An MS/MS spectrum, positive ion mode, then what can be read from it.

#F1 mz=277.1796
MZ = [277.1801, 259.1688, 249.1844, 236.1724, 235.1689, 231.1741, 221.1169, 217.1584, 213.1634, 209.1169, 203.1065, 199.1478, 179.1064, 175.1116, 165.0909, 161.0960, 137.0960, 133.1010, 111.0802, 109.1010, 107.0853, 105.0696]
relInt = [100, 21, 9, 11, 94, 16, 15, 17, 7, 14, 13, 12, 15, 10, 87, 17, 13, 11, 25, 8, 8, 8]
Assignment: Main product ions: 259.1688 C17H23O2+, 235.1689 C15H23O2+, 217.1584 C15H21O+, 165.0909 C10H13O2+, 161.0960 C11H13O+, 111.0802 C7H11O+. The ion is C17H25O3+. RT = 19.0 min

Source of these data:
Sample origin: Ostreopsis
MS platform: LTQ Orbitrap Elite
Material: culture supernatant
Extract: PPL solid phase extraction at pH 2
Data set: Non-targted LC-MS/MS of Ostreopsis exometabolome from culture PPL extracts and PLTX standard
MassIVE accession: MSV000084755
